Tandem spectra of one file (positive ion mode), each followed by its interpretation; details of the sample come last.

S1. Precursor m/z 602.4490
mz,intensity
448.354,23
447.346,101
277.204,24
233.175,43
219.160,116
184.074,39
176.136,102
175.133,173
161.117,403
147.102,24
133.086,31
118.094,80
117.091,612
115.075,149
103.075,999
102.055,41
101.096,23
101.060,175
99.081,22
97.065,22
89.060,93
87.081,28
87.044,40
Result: C29H64NO11+; most likely C29H60O11 as [M+NH4]+. No structure assigned. (p = 0.97). Retention time: 514 s.
Peaks: 89.060 C4H9O2+; 101.060 C5H9O2+; 103.075 C5H11O2+; 115.075 C6H11O2+; 117.091 C6H13O2+; 161.117 C8H17O3+; 175.133 C9H19O3+; 219.160 C11H23O4+; 233.175 C12H25O4+

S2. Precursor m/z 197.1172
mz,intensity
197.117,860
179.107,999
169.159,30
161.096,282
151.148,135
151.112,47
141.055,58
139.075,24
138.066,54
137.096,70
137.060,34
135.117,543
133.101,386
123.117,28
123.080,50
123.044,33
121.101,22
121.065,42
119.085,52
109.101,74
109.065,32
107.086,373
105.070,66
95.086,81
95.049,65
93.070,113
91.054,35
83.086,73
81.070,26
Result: Putatively Loliolide (C11H16O3, [M+H]+): CC1(C)CC(O)CC2(C)OC(=O)C=C12. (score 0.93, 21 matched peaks). Retention time: 515 s.
Peaks: 81.070 C6H9+; 91.054 C7H7+; 93.070 C7H9+; 95.049 C6H7O+; 95.086 C7H11+; 105.070 C8H9+ (loss of C3H8O3); 107.086 C8H11+ (loss of C3H6O3); 109.065 C7H9O+ (loss of C4H8O2); 109.101 C8H13+ (loss of C3H4O3); 119.085 C9H11+ (loss of C2H6O3); 121.065 C8H9O+ (loss of C3H8O2); 123.044 C7H7O2+ (loss of C4H10O); 123.080 C8H11O+ (loss of C3H6O2); 123.117 C9H15+ (loss of C2H2O3); 133.101 C10H13+ (loss of CH2O2 + H2O); 135.117 C10H15+ (loss of CH2O3); 137.060 C8H9O2+ (loss of C3H8O); 137.096 C9H13O+ (loss of C2H4O2); 151.112 C10H15O+ (loss of CH2O2); 161.096 C11H13O+ (loss of 2 H2O); 179.107 C11H15O2+ (loss of H2O); 197.117 C11H17O3+ (precursor)

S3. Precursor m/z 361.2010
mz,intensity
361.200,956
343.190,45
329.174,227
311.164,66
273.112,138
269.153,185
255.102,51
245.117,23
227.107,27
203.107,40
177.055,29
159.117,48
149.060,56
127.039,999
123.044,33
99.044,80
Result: Composition C21H29O5+; not identified further. (p = 0.98). Retention time: 525 s.
Peaks: 99.044 C5H7O2+; 127.039 C6H7O3+; 149.060 C9H9O2+; 159.117 C12H15+; 203.107 C13H15O2+; 269.153 C18H21O2+ (loss of C3H8O3); 273.112 C16H17O4+ (loss of C5H12O); 311.164 C20H23O3+ (loss of CH6O2); 329.174 C20H25O4+ (loss of CH4O); 343.190 C21H27O4+ (loss of H2O); 361.200 C21H29O5+ (precursor)

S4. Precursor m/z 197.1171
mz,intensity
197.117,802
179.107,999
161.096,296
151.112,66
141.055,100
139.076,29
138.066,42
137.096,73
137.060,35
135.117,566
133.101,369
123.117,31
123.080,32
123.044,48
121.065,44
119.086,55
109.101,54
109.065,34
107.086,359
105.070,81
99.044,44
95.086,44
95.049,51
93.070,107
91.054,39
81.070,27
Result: [M+H]+ of Loliolide (C11H16O3); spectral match. CC1(C)CC(O)CC2(C)OC(=O)C=C12. Belongs to Organoheterocyclic compounds / Benzofurans. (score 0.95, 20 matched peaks). Retention time: 499 s.
Peaks: 81.070 C6H9+; 91.054 C7H7+; 93.070 C7H9+; 95.049 C6H7O+; 95.086 C7H11+; 99.044 C5H7O2+ (loss of C6H10O); 105.070 C8H9+ (loss of C3H8O3); 107.086 C8H11+ (loss of C3H6O3); 109.065 C7H9O+ (loss of C4H8O2); 109.101 C8H13+ (loss of C3H4O3); 119.086 C9H11+ (loss of C2H6O3); 121.065 C8H9O+ (loss of C3H8O2); 123.044 C7H7O2+ (loss of C4H10O); 123.080 C8H11O+ (loss of C3H6O2); 123.117 C9H15+ (loss of C2H2O3); 133.101 C10H13+ (loss of CH2O2 + H2O); 135.117 C10H15+ (loss of CH2O3); 137.060 C8H9O2+ (loss of C3H8O); 137.096 C9H13O+ (loss of C2H4O2); 151.112 C10H15O+ (loss of CH2O2); 161.096 C11H13O+ (loss of 2 H2O); 179.107 C11H15O2+ (loss of H2O); 197.117 C11H17O3+ (precursor)

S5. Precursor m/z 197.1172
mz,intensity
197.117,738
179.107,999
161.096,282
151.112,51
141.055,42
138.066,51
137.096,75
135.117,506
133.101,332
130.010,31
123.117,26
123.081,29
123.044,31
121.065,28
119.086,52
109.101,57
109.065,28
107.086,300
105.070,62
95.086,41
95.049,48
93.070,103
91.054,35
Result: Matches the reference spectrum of Loliolide. Formula C11H16O3, ion [M+H]+, structure CC1(C)CC(O)CC2(C)OC(=O)C=C12. Regioisomers cannot be ruled out by MS2. Compound class: Organoheterocyclic compounds > Benzofurans. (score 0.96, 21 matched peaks). Retention time: 534 s.
Peaks: 91.054 C7H7+; 93.070 C7H9+; 95.049 C6H7O+; 95.086 C7H11+; 105.070 C8H9+ (loss of C3H8O3); 107.086 C8H11+ (loss of C3H6O3); 109.065 C7H9O+ (loss of C4H8O2); 109.101 C8H13+ (loss of C3H4O3); 119.086 C9H11+ (loss of C2H6O3); 121.065 C8H9O+ (loss of C3H8O2); 123.044 C7H7O2+ (loss of C4H10O); 123.081 C8H11O+ (loss of C3H6O2); 123.117 C9H15+ (loss of C2H2O3); 133.101 C10H13+ (loss of CH2O2 + H2O); 135.117 C10H15+ (loss of CH2O3); 137.096 C9H13O+ (loss of C2H4O2); 151.112 C10H15O+ (loss of CH2O2); 161.096 C11H13O+ (loss of 2 H2O); 179.107 C11H15O2+ (loss of H2O); 197.117 C11H17O3+ (precursor)

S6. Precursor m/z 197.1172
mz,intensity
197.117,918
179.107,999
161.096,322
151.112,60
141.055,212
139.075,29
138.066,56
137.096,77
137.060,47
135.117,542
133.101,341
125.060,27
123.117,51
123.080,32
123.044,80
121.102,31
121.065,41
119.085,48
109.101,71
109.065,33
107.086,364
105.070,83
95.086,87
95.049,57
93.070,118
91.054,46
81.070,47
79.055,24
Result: [M+H]+ of Loliolide (C11H16O3); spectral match. C1(O)CC(C)(C)C2=CC(=O)OC2(C)C1. Class: Organoheterocyclic compounds > Benzofurans. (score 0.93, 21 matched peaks). Retention time: 493 s.
Peaks: 79.055 C6H7+; 81.070 C6H9+; 91.054 C7H7+; 93.070 C7H9+; 95.049 C6H7O+; 95.086 C7H11+; 105.070 C8H9+ (loss of C3H8O3); 107.086 C8H11+ (loss of C3H6O3); 109.065 C7H9O+ (loss of C4H8O2); 109.101 C8H13+ (loss of C3H4O3); 119.085 C9H11+ (loss of C2H6O3); 121.065 C8H9O+ (loss of C3H8O2); 123.044 C7H7O2+ (loss of C4H10O); 123.080 C8H11O+ (loss of C3H6O2); 123.117 C9H15+ (loss of C2H2O3); 133.101 C10H13+ (loss of CH2O2 + H2O); 135.117 C10H15+ (loss of CH2O3); 137.060 C8H9O2+ (loss of C3H8O); 137.096 C9H13O+ (loss of C2H4O2); 151.112 C10H15O+ (loss of CH2O2); 161.096 C11H13O+ (loss of 2 H2O); 179.107 C11H15O2+ (loss of H2O); 197.117 C11H17O3+ (precursor)

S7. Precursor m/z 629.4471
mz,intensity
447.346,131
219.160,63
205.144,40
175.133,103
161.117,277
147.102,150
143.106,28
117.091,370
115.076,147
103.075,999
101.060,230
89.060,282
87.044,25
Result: C31H65O12+; most likely C31H64O12 as [M+H]+. No structure assigned. Likely class: Organooxygen compounds. (p = 0.91). Retention time: 506 s.
Peaks: 89.060 C4H9O2+; 101.060 C5H9O2+; 103.075 C5H11O2+; 115.076 C6H11O2+; 117.091 C6H13O2+; 147.102 C7H15O3+; 161.117 C8H17O3+; 175.133 C9H19O3+; 219.160 C11H23O4+
Ranked candidates for C31H64O12 [M+H]+: 0.16 COCC(O)COC(C)COC(C)COC(C)COC(C)COC(C)COC(C)COC(C)COC(C)COC(C)CO; 0.04 COCCOCCOCCOC(C)COC(C)COC(C)COC(C)COC(C)COC(C)COC(C)COCCOC (in silico); 0.80 other

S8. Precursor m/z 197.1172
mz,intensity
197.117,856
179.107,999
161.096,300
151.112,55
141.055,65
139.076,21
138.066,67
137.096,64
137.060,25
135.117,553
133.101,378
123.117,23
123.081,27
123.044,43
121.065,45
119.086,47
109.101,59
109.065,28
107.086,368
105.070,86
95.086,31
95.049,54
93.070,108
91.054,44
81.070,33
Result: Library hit: Loliolide; C11H16O3; [M+H]+; CC1(C)CC(O)CC2(C)OC(=O)C=C12. Belongs to Organoheterocyclic compounds / Benzofurans. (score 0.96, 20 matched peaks). Retention time: 506 s.
Peaks: 81.070 C6H9+; 91.054 C7H7+; 93.070 C7H9+; 95.049 C6H7O+; 95.086 C7H11+; 105.070 C8H9+ (loss of C3H8O3); 107.086 C8H11+ (loss of C3H6O3); 109.065 C7H9O+ (loss of C4H8O2); 109.101 C8H13+ (loss of C3H4O3); 119.086 C9H11+ (loss of C2H6O3); 121.065 C8H9O+ (loss of C3H8O2); 123.044 C7H7O2+ (loss of C4H10O); 123.081 C8H11O+ (loss of C3H6O2); 123.117 C9H15+ (loss of C2H2O3); 133.101 C10H13+ (loss of CH2O2 + H2O); 135.117 C10H15+ (loss of CH2O3); 137.060 C8H9O2+ (loss of C3H8O); 137.096 C9H13O+ (loss of C2H4O2); 151.112 C10H15O+ (loss of CH2O2); 161.096 C11H13O+ (loss of 2 H2O); 179.107 C11H15O2+ (loss of H2O); 197.117 C11H17O3+ (precursor)

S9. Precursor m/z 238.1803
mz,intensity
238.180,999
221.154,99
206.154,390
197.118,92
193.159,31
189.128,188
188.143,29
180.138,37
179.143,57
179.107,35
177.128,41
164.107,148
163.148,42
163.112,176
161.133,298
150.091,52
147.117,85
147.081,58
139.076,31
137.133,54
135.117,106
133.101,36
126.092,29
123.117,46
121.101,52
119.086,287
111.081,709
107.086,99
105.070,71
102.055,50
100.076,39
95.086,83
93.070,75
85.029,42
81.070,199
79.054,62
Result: Composition C14H24NO2+; not identified further. (p = 0.95). Retention time: 519 s.
Peaks: 79.054 C6H7+; 81.070 C6H9+; 85.029 C4H5O2+; 93.070 C7H9+; 95.086 C7H11+; 100.076 C5H10NO+; 102.055 C4H8NO2+; 105.070 C8H9+; 107.086 C8H11+; 111.081 C7H11O+; 119.086 C9H11+; 121.101 C9H13+; 123.117 C9H15+; 126.092 C7H12NO+; 133.101 C10H13+; 135.117 C10H15+; 137.133 C10H17+; 139.076 C8H11O2+ (loss of C6H13N); 147.117 C11H15+ (loss of C3H9NO2); 150.091 C9H12NO+ (loss of C5H12O); 161.133 C12H17+ (loss of C2H7NO2); 163.112 C11H15O+ (loss of C3H9NO); 163.148 C12H19+ (loss of C2H5NO2); 164.107 C10H14NO+ (loss of C4H10O); 177.128 C12H17O+ (loss of C2H7NO); 179.107 C11H15O2+ (loss of C3H9N); 179.143 C12H19O+ (loss of C2H5NO); 180.138 C11H18NO+ (loss of C3H6O); 188.143 C13H18N+ (loss of CH6O2); 189.128 C13H17O+ (loss of CH7NO); 193.159 C13H21O+ (loss of CH3NO); 206.154 C13H20NO+ (loss of CH4O); 221.154 C14H21O2+ (loss of NH3); 238.180 C14H24NO2+ (precursor)

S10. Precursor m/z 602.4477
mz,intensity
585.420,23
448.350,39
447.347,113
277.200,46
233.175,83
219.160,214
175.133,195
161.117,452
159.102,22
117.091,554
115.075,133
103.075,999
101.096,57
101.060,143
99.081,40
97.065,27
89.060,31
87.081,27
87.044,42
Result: C29H64NO11+; most likely C29H60O11 as [M+NH4]+. No structure assigned. (p = 0.98). Retention time: 509 s.
Peaks: 87.044 C4H7O2+; 99.081 C6H11O+; 101.060 C5H9O2+; 101.096 C6H13O+; 103.075 C5H11O2+; 115.075 C6H11O2+; 117.091 C6H13O2+; 161.117 C8H17O3+; 175.133 C9H19O3+; 219.160 C11H23O4+; 233.175 C12H25O4+; 277.200 C14H29O5+

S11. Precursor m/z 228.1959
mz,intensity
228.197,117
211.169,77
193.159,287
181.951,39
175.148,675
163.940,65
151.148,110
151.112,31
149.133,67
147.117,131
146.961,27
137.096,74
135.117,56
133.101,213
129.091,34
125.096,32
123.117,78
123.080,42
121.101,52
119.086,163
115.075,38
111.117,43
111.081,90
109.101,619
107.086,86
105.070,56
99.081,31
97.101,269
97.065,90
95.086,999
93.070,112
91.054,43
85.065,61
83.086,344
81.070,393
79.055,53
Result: Composition C13H26NO2+; not identified further. Likely class: Fatty Acyls. (p = 1.00). Retention time: 492 s.
Peaks: 79.055 C6H7+; 81.070 C6H9+; 83.086 C6H11+; 85.065 C5H9O+; 91.054 C7H7+; 93.070 C7H9+; 95.086 C7H11+; 97.065 C6H9O+; 97.101 C7H13+; 105.070 C8H9+; 107.086 C8H11+; 109.101 C8H13+; 111.081 C7H11O+; 111.117 C8H15+; 119.086 C9H11+; 121.101 C9H13+; 123.080 C8H11O+; 123.117 C9H15+; 133.101 C10H13+ (loss of C3H13NO2); 135.117 C10H15+ (loss of C3H11NO2); 147.117 C11H15+ (loss of C2H11NO2); 149.133 C11H17+ (loss of C2H9NO2); 151.148 C11H19+ (loss of C2H7NO2); 175.148 C13H19+ (loss of 2 H2O + NH3); 193.159 C13H21O+ (loss of H2O + NH3); 211.169 C13H23O2+ (loss of NH3); 228.197 C13H26NO2+ (precursor)

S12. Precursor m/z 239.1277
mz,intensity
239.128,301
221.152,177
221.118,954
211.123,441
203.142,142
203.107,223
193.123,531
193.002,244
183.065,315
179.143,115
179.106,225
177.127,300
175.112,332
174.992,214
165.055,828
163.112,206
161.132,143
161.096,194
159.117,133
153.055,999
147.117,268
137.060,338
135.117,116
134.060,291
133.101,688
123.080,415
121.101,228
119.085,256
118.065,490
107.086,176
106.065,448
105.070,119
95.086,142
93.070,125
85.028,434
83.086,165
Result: Composition C13H19O4+; not identified further. (p = 0.99). Retention time: 530 s.
Peaks: 83.086 C6H11+; 85.028 C4H5O2+; 93.070 C7H9+; 95.086 C7H11+; 105.070 C8H9+; 107.086 C8H11+; 119.085 C9H11+; 121.101 C9H13+; 123.080 C8H11O+; 133.101 C10H13+; 135.117 C10H15+; 137.060 C8H9O2+; 147.117 C11H15+ (loss of C2H4O4); 153.055 C8H9O3+ (loss of C5H10O); 159.117 C12H15+ (loss of CH4O4); 161.096 C11H13O+ (loss of C2H6O3); 161.132 C12H17+ (loss of CH2O4); 163.112 C11H15O+ (loss of C2H4O3); 165.055 C9H9O3+ (loss of C4H10O); 175.112 C12H15O+ (loss of CH2O2 + H2O); 177.127 C12H17O+ (loss of CH2O3); 179.106 C11H15O2+ (loss of C2H4O2); 183.065 C9H11O4+ (loss of C4H8); 193.123 C12H17O2+ (loss of CH2O2); 203.107 C13H15O2+ (loss of 2 H2O); 221.118 C13H17O3+ (loss of H2O); 239.128 C13H19O4+ (precursor)

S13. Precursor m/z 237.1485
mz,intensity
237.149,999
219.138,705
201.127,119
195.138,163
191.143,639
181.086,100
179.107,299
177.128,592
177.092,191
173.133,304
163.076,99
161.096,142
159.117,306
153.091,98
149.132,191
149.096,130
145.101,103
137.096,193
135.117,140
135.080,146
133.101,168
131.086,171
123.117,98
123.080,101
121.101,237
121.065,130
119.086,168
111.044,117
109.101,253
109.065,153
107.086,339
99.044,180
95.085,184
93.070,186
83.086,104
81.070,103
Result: C14H21O3+; most likely C14H20O3 as [M+H]+. No structure assigned. (p = 0.76). Retention time: 494 s.
Peaks: 81.070 C6H9+; 83.086 C6H11+; 93.070 C7H9+; 95.085 C7H11+; 99.044 C5H7O2+; 107.086 C8H11+; 109.065 C7H9O+; 109.101 C8H13+; 111.044 C6H7O2+; 119.086 C9H11+; 121.065 C8H9O+; 121.101 C9H13+; 123.080 C8H11O+; 123.117 C9H15+; 131.086 C10H11+; 133.101 C10H13+; 135.080 C9H11O+; 135.117 C10H15+; 137.096 C9H13O+; 145.101 C11H13+ (loss of C3H8O3); 149.096 C10H13O+ (loss of C4H8O2); 149.132 C11H17+ (loss of C3H4O3); 153.091 C9H13O2+ (loss of C5H8O); 159.117 C12H15+ (loss of C2H6O3); 161.096 C11H13O+ (loss of C3H8O2); 163.076 C10H11O2+ (loss of C4H10O); 173.133 C13H17+ (loss of CH2O2 + H2O); 177.092 C11H13O2+ (loss of C3H8O); 177.128 C12H17O+ (loss of C2H4O2); 179.107 C11H15O2+ (loss of C3H6O); 181.086 C10H13O3+ (loss of C4H8); 191.143 C13H19O+ (loss of CH2O2); 195.138 C12H19O2+ (loss of C2H2O); 201.127 C14H17O+ (loss of 2 H2O); 219.138 C14H19O2+ (loss of H2O); 237.149 C14H21O3+ (precursor)

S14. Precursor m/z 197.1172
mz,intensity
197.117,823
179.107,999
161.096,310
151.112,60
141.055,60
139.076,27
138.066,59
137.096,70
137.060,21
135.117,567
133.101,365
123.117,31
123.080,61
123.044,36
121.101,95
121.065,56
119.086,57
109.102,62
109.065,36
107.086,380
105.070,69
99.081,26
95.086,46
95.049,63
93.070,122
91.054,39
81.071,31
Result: [M+H]+, C11H16O3, CC1(C)CC(O)CC2(C)OC(=O)C=C12, Loliolide [level 2]. Belongs to Organoheterocyclic compounds / Benzofurans. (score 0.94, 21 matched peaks). Retention time: 528 s.
Peaks: 81.071 C6H9+; 91.054 C7H7+; 93.070 C7H9+; 95.049 C6H7O+; 95.086 C7H11+; 105.070 C8H9+ (loss of C3H8O3); 107.086 C8H11+ (loss of C3H6O3); 109.065 C7H9O+ (loss of C4H8O2); 109.102 C8H13+ (loss of C3H4O3); 119.086 C9H11+ (loss of C2H6O3); 121.065 C8H9O+ (loss of C3H8O2); 123.044 C7H7O2+ (loss of C4H10O); 123.080 C8H11O+ (loss of C3H6O2); 123.117 C9H15+ (loss of C2H2O3); 133.101 C10H13+ (loss of CH2O2 + H2O); 135.117 C10H15+ (loss of CH2O3); 137.060 C8H9O2+ (loss of C3H8O); 137.096 C9H13O+ (loss of C2H4O2); 151.112 C10H15O+ (loss of CH2O2); 161.096 C11H13O+ (loss of 2 H2O); 179.107 C11H15O2+ (loss of H2O); 197.117 C11H17O3+ (precursor)

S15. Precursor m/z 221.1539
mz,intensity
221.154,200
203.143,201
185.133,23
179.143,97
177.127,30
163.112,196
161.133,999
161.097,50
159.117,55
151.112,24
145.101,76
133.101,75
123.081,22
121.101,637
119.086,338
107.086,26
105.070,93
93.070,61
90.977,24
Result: Composition C14H21O2+; not identified further. (p = 1.00). Retention time: 519 s.
Peaks: 93.070 C7H9+; 105.070 C8H9+; 119.086 C9H11+; 121.101 C9H13+; 133.101 C10H13+ (loss of C4H8O2); 145.101 C11H13+ (loss of C3H8O2); 159.117 C12H15+ (loss of C2H6O2); 161.097 C11H13O+ (loss of C3H8O); 161.133 C12H17+ (loss of C2H4O2); 163.112 C11H15O+ (loss of C3H6O); 179.143 C12H19O+ (loss of C2H2O); 203.143 C14H19O+ (loss of H2O); 221.154 C14H21O2+ (precursor)

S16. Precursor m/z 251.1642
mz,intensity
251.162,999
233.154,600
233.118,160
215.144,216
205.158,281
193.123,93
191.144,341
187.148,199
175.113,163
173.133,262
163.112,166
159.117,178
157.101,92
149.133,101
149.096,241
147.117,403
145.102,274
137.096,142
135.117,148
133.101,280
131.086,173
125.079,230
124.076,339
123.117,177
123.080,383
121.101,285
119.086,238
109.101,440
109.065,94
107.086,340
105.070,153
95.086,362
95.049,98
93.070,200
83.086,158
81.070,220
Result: C15H22O3, [M+H]+: 3a-hydroxy-3,5a,9-trimethyl-2H,3H,3aH,4H,5H,5aH,6H,7H,8H,9bH-naphtho[1,2-b]furan-2-one or an isomer (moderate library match). CC1=C2C3OC(=O)C(C)C3(O)CCC2(C)CCC1. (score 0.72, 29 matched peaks). Retention time: 517 s.
Peaks: 81.070 C6H9+; 93.070 C7H9+; 95.049 C6H7O+; 95.086 C7H11+; 105.070 C8H9+; 107.086 C8H11+; 109.065 C7H9O+; 109.101 C8H13+; 119.086 C9H11+; 121.101 C9H13+; 123.080 C8H11O+; 131.086 C10H11+; 133.101 C10H13+; 135.117 C10H15+; 137.096 C9H13O+; 145.102 C11H13+; 147.117 C11H15+; 149.096 C10H13O+; 149.133 C11H17+; 157.101 C12H13+ (loss of C3H10O3); 159.117 C12H15+ (loss of C3H8O3); 163.112 C11H15O+ (loss of C4H8O2); 187.148 C14H19+ (loss of CH2O2 + H2O); 205.158 C14H21O+ (loss of CH2O2); 215.144 C15H19O+ (loss of 2 H2O); 233.154 C15H21O2+ (loss of H2O); 251.162 C15H23O3+ (precursor)

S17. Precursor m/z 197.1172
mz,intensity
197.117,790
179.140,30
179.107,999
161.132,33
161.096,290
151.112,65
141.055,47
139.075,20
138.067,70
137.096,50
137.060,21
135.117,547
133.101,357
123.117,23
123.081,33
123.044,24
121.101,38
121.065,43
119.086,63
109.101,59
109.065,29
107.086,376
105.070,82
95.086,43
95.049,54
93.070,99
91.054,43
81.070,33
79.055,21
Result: Level 2: Loliolide | C11H16O3 | [M+H]+ | CC1(C)CC(O)CC2(C)OC(=O)C=C12. (Organoheterocyclic compounds > Benzofurans). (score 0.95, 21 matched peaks). Retention time: 521 s.
Peaks: 79.055 C6H7+; 81.070 C6H9+; 91.054 C7H7+; 93.070 C7H9+; 95.049 C6H7O+; 95.086 C7H11+; 105.070 C8H9+ (loss of C3H8O3); 107.086 C8H11+ (loss of C3H6O3); 109.065 C7H9O+ (loss of C4H8O2); 109.101 C8H13+ (loss of C3H4O3); 119.086 C9H11+ (loss of C2H6O3); 121.065 C8H9O+ (loss of C3H8O2); 123.044 C7H7O2+ (loss of C4H10O); 123.081 C8H11O+ (loss of C3H6O2); 123.117 C9H15+ (loss of C2H2O3); 133.101 C10H13+ (loss of CH2O2 + H2O); 135.117 C10H15+ (loss of CH2O3); 137.060 C8H9O2+ (loss of C3H8O); 137.096 C9H13O+ (loss of C2H4O2); 151.112 C10H15O+ (loss of CH2O2); 161.096 C11H13O+ (loss of 2 H2O); 179.107 C11H15O2+ (loss of H2O); 197.117 C11H17O3+ (precursor)

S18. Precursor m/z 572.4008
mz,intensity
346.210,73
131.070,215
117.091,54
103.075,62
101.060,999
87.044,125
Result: C27H58NO11+; most likely C27H54O11 as [M+NH4]+. No structure assigned. Likely class: Organooxygen compounds. (p = 0.93). Retention time: 517 s.
Peaks: 87.044 C4H7O2+; 101.060 C5H9O2+; 103.075 C5H11O2+; 117.091 C6H13O2+; 131.070 C6H11O3+

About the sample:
Species: Pseudo-nitzschia subpacifica
MS platform: Q-Exactive
Preparation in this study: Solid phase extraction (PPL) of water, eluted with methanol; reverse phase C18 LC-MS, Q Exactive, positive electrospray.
Extract: unfiltered
Material: culture dissolved organic matter
Project: Pseudonitzschia Metabolomes
Repository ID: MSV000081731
